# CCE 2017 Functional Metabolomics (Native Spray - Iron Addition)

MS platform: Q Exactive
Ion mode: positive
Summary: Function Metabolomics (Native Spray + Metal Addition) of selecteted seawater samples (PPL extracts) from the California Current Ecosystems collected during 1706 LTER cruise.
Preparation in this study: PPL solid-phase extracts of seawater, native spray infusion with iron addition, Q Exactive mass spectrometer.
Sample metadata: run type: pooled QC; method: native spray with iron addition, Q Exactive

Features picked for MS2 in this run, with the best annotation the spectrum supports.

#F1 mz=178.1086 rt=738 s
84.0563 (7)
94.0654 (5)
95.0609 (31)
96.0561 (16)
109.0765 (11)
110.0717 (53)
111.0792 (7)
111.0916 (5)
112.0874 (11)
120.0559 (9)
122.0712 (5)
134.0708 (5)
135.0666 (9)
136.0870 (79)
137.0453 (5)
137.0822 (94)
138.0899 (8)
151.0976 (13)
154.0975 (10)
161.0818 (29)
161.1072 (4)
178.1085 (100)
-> Ion formula C8H12N5+; adduct and structure open.
Peak assignments: 84.0563 C3H6N3+ (loss of C5H6N2); 94.0654 C6H8N+ (loss of C2H4N4); 95.0609 C5H7N2+ (loss of C3H5N3); 96.0561 C4H6N3+ (loss of C4H6N2); 109.0765 C6H9N2+ (loss of C2H3N3); 110.0717 C5H8N3+ (loss of C3H4N2); 111.0916 C6H11N2+ (loss of C2HN3); 112.0874 C5H10N3+ (loss of C3H2N2); 120.0559 C6H6N3+ (loss of C2H6N2); 122.0712 C6H8N3+ (loss of C2H4N2); 134.0708 C7H8N3+ (loss of CH4N2); 135.0666 C6H7N4+ (loss of C2H5N); 136.0870 C7H10N3+ (loss of CH2N2); 137.0822 C6H9N4+ (loss of C2H3N); 151.0976 C7H11N4+ (loss of HCN); 161.0818 C8H9N4+ (loss of NH3); 178.1085 C8H12N5+ (precursor)

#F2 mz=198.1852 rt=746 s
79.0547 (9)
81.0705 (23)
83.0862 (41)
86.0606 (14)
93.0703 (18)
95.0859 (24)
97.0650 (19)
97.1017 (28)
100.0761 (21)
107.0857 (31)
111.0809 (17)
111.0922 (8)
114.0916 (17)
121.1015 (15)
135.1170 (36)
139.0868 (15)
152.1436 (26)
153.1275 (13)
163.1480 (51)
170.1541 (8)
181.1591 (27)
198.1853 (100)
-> Ion formula C12H24NO+; adduct and structure open.
Peak assignments: 79.0547 C6H7+ (loss of C6H17NO); 81.0705 C6H9+ (loss of C6H15NO); 83.0862 C6H11+ (loss of C6H13NO); 86.0606 C4H8NO+ (loss of C8H16); 93.0703 C7H9+ (loss of C5H15NO); 95.0859 C7H11+ (loss of C5H13NO); 97.0650 C6H9O+ (loss of C6H15N); 97.1017 C7H13+ (loss of C5H11NO); 100.0761 C5H10NO+ (loss of C7H14); 107.0857 C8H11+ (loss of C4H13NO); 111.0809 C7H11O+ (loss of C5H13N); 114.0916 C6H12NO+ (loss of C6H12); 121.1015 C9H13+ (loss of C3H11NO); 135.1170 C10H15+ (loss of C2H9NO); 152.1436 C10H18N+ (loss of C2H6O); 153.1275 C10H17O+ (loss of C2H7N); 163.1480 C12H19+ (loss of H2O + NH3); 170.1541 C10H20NO+ (loss of C2H4); 181.1591 C12H21O+ (loss of NH3); 198.1853 C12H24NO+ (precursor)

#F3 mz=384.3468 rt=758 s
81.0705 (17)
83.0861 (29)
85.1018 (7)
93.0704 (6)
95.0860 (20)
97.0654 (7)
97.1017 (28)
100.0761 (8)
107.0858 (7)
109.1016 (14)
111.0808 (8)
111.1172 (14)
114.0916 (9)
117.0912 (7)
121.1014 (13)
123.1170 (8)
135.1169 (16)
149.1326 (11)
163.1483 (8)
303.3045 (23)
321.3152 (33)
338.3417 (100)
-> Ion C23H46NO3+, likely [M+H]+ of C23H45NO3; structure open.
Candidates for C23H45NO3 [M+H]+, with the chance of each: 23-amino-23-oxotricosanoic acid, NC(=O)CCCCCCCCCCCCCCCCCCCCCC(=O)O 14%; not listed 86%
Peak assignments: 81.0705 C6H9+; 83.0861 C6H11+; 85.1018 C6H13+; 93.0704 C7H9+; 95.0860 C7H11+; 97.0654 C6H9O+; 97.1017 C7H13+; 100.0761 C5H10NO+; 107.0858 C8H11+; 109.1016 C8H13+; 111.0808 C7H11O+; 111.1172 C8H15+; 114.0916 C6H12NO+; 117.0912 C6H13O2+; 121.1014 C9H13+; 123.1170 C9H15+; 135.1169 C10H15+; 149.1326 C11H17+; 163.1483 C12H19+; 303.3045 C22H39+ (loss of CH7NO3); 321.3152 C22H41O+ (loss of CH5NO2); 338.3417 C22H44NO+ (loss of CH2O2)

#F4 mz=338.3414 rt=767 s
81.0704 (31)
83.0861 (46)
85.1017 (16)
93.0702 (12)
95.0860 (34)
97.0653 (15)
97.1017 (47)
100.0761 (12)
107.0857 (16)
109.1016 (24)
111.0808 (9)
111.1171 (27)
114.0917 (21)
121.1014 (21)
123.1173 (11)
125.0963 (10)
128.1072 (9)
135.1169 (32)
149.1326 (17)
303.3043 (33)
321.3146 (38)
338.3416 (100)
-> Ion formula C22H44NO+; adduct and structure open.
Peak assignments: 81.0704 C6H9+; 83.0861 C6H11+; 85.1017 C6H13+; 93.0702 C7H9+; 95.0860 C7H11+; 97.0653 C6H9O+; 97.1017 C7H13+; 100.0761 C5H10NO+; 107.0857 C8H11+; 109.1016 C8H13+; 111.0808 C7H11O+; 111.1171 C8H15+; 114.0917 C6H12NO+; 121.1014 C9H13+; 123.1173 C9H15+; 125.0963 C8H13O+; 128.1072 C7H14NO+; 135.1169 C10H15+; 149.1326 C11H17+ (loss of C11H27NO); 303.3043 C22H39+ (loss of H2O + NH3); 321.3146 C22H41O+ (loss of NH3); 338.3416 C22H44NO+ (precursor)

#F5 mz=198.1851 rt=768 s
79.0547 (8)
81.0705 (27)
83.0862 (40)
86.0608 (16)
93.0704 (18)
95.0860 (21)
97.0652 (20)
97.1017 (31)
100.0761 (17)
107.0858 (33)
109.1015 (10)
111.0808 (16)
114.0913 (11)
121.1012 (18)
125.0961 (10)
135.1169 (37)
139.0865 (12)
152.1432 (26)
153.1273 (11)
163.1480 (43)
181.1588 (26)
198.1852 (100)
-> Ion formula C12H24NO+; adduct and structure open.
Peak assignments: 79.0547 C6H7+ (loss of C6H17NO); 81.0705 C6H9+ (loss of C6H15NO); 83.0862 C6H11+ (loss of C6H13NO); 86.0608 C4H8NO+ (loss of C8H16); 93.0704 C7H9+ (loss of C5H15NO); 95.0860 C7H11+ (loss of C5H13NO); 97.0652 C6H9O+ (loss of C6H15N); 97.1017 C7H13+ (loss of C5H11NO); 100.0761 C5H10NO+ (loss of C7H14); 107.0858 C8H11+ (loss of C4H13NO); 109.1015 C8H13+ (loss of C4H11NO); 111.0808 C7H11O+ (loss of C5H13N); 114.0913 C6H12NO+ (loss of C6H12); 121.1012 C9H13+ (loss of C3H11NO); 125.0961 C8H13O+ (loss of C4H11N); 135.1169 C10H15+ (loss of C2H9NO); 152.1432 C10H18N+ (loss of C2H6O); 153.1273 C10H17O+ (loss of C2H7N); 163.1480 C12H19+ (loss of H2O + NH3); 181.1588 C12H21O+ (loss of NH3); 198.1852 C12H24NO+ (precursor)

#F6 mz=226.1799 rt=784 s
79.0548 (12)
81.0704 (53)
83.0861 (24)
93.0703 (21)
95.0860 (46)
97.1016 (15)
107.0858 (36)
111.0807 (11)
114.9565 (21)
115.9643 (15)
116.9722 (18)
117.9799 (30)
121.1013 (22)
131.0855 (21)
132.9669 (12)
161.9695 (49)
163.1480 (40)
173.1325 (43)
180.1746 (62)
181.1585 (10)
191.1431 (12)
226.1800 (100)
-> Ion formula C13H24NO2+; adduct and structure open.
Candidates, with the chance of each: 13-amino-13-oxotridecanoic acid, NC(=O)CCCCCCCCCCCC(=O)O as [M+H-H2O]+ (in silico) 9%; azacyclotetradecane-2,14-dione, O=C1CCCCCCCCCCCC(=O)N1 as [M+H]+ 5%; not listed 86%
Peak assignments: 79.0548 C6H7+ (loss of C7H17NO2); 81.0704 C6H9+ (loss of C7H15NO2); 83.0861 C6H11+ (loss of C7H13NO2); 93.0703 C7H9+ (loss of C6H15NO2); 95.0860 C7H11+ (loss of C6H13NO2); 97.1016 C7H13+ (loss of C6H11NO2); 107.0858 C8H11+ (loss of C5H13NO2); 111.0807 C7H11O+ (loss of C6H13NO); 121.1013 C9H13+ (loss of C4H11NO2); 131.0855 C10H11+ (loss of C3H13NO2); 163.1480 C12H19+ (loss of CH5NO2); 173.1325 C13H17+ (loss of 2 H2O + NH3); 180.1746 C12H22N+ (loss of CH2O2); 181.1585 C12H21O+ (loss of CH3NO); 191.1431 C13H19O+ (loss of H2O + NH3); 226.1800 C13H24NO2+ (precursor)

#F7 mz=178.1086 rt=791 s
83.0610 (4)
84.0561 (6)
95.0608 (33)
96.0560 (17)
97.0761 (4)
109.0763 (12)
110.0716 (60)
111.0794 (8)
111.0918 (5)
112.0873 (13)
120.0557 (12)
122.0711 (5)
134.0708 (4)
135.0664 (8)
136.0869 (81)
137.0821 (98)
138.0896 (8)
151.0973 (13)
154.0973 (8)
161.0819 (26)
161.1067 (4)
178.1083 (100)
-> Ion formula C8H12N5+; adduct and structure open.
Peak assignments: 83.0610 C4H7N2+ (loss of C4H5N3); 84.0561 C3H6N3+ (loss of C5H6N2); 95.0608 C5H7N2+ (loss of C3H5N3); 96.0560 C4H6N3+ (loss of C4H6N2); 109.0763 C6H9N2+ (loss of C2H3N3); 110.0716 C5H8N3+ (loss of C3H4N2); 111.0918 C6H11N2+ (loss of C2HN3); 112.0873 C5H10N3+ (loss of C3H2N2); 120.0557 C6H6N3+ (loss of C2H6N2); 122.0711 C6H8N3+ (loss of C2H4N2); 134.0708 C7H8N3+ (loss of CH4N2); 135.0664 C6H7N4+ (loss of C2H5N); 136.0869 C7H10N3+ (loss of CH2N2); 137.0821 C6H9N4+ (loss of C2H3N); 151.0973 C7H11N4+ (loss of HCN); 161.0819 C8H9N4+ (loss of NH3); 178.1083 C8H12N5+ (precursor)

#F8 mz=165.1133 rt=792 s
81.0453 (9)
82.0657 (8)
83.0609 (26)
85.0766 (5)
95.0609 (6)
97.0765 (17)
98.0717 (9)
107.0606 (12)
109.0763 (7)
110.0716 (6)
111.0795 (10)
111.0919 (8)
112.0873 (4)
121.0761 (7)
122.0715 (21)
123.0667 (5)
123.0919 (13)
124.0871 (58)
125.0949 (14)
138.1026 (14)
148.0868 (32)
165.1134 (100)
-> Ion formula C8H13N4+; adduct and structure open.
Peak assignments: 81.0453 C4H5N2+ (loss of C4H8N2); 82.0657 C5H8N+ (loss of C3H5N3); 83.0609 C4H7N2+ (loss of C4H6N2); 85.0766 C4H9N2+ (loss of C4H4N2); 95.0609 C5H7N2+ (loss of C3H6N2); 97.0765 C5H9N2+ (loss of C3H4N2); 98.0717 C4H8N3+ (loss of C4H5N); 107.0606 C6H7N2+ (loss of C2H6N2); 109.0763 C6H9N2+ (loss of C2H4N2); 110.0716 C5H8N3+ (loss of C3H5N); 111.0919 C6H11N2+ (loss of C2H2N2); 112.0873 C5H10N3+ (loss of C3H3N); 121.0761 C7H9N2+ (loss of CH4N2); 122.0715 C6H8N3+ (loss of C2H5N); 123.0667 C5H7N4+ (loss of C3H6); 123.0919 C7H11N2+ (loss of CH2N2); 124.0871 C6H10N3+ (loss of C2H3N); 138.1026 C7H12N3+ (loss of HCN); 148.0868 C8H10N3+ (loss of NH3); 165.1134 C8H13N4+ (precursor)

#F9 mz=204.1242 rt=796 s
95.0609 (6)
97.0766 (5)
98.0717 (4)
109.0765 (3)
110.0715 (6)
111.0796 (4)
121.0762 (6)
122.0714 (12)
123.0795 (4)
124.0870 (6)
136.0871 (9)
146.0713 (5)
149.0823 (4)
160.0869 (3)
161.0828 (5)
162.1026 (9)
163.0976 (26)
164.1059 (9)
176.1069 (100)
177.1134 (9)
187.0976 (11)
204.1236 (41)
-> Ion formula C10H14N5+; adduct and structure open. This ion alone may not settle the call.
Peak assignments: 95.0609 C5H7N2+ (loss of C5H7N3); 97.0766 C5H9N2+ (loss of C5H5N3); 110.0715 C5H8N3+ (loss of C5H6N2); 121.0762 C7H9N2+ (loss of C3H5N3); 122.0714 C6H8N3+ (loss of C4H6N2); 124.0870 C6H10N3+ (loss of C4H4N2); 136.0871 C7H10N3+ (loss of C3H4N2); 146.0713 C8H8N3+ (loss of C2H6N2); 161.0828 C8H9N4+ (loss of C2H5N); 162.1026 C9H12N3+ (loss of CH2N2); 163.0976 C8H11N4+ (loss of C2H3N); 176.1069 C9H12N4+•; 187.0976 C10H11N4+ (loss of NH3); 204.1236 C10H14N5+ (precursor)

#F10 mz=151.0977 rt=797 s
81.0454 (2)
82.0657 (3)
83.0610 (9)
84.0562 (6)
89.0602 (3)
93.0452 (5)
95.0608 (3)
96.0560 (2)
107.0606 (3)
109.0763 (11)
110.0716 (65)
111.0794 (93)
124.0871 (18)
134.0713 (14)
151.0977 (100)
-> Ion formula C7H11N4+; adduct and structure open.
Peak assignments: 83.0610 C4H7N2+ (loss of C3H4N2); 84.0562 C3H6N3+ (loss of C4H5N); 93.0452 C5H5N2+ (loss of C2H6N2); 109.0763 C6H9N2+ (loss of CH2N2); 110.0716 C5H8N3+ (loss of C2H3N); 124.0871 C6H10N3+ (loss of HCN); 134.0713 C7H8N3+ (loss of NH3); 151.0977 C7H11N4+ (precursor)

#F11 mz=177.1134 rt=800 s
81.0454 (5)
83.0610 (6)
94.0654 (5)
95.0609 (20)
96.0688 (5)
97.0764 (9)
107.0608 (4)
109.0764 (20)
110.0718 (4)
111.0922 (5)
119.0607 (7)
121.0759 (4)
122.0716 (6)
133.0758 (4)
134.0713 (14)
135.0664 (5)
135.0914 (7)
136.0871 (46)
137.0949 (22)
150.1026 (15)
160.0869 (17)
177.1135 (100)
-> Ion formula C9H13N4+; adduct and structure open.
Peak assignments: 81.0454 C4H5N2+ (loss of C5H8N2); 83.0610 C4H7N2+ (loss of C5H6N2); 94.0654 C6H8N+ (loss of C3H5N3); 95.0609 C5H7N2+ (loss of C4H6N2); 97.0764 C5H9N2+ (loss of C4H4N2); 107.0608 C6H7N2+ (loss of C3H6N2); 109.0764 C6H9N2+ (loss of C3H4N2); 110.0718 C5H8N3+ (loss of C4H5N); 111.0922 C6H11N2+ (loss of C3H2N2); 119.0607 C7H7N2+ (loss of C2H6N2); 121.0759 C7H9N2+ (loss of C2H4N2); 122.0716 C6H8N3+ (loss of C3H5N); 133.0758 C8H9N2+ (loss of CH4N2); 134.0713 C7H8N3+ (loss of C2H5N); 135.0664 C6H7N4+ (loss of C3H6); 135.0914 C8H11N2+ (loss of CH2N2); 136.0871 C7H10N3+ (loss of C2H3N); 137.0949 C7H11N3+•; 150.1026 C8H12N3+ (loss of HCN); 160.0869 C9H10N3+ (loss of NH3); 177.1135 C9H13N4+ (precursor)
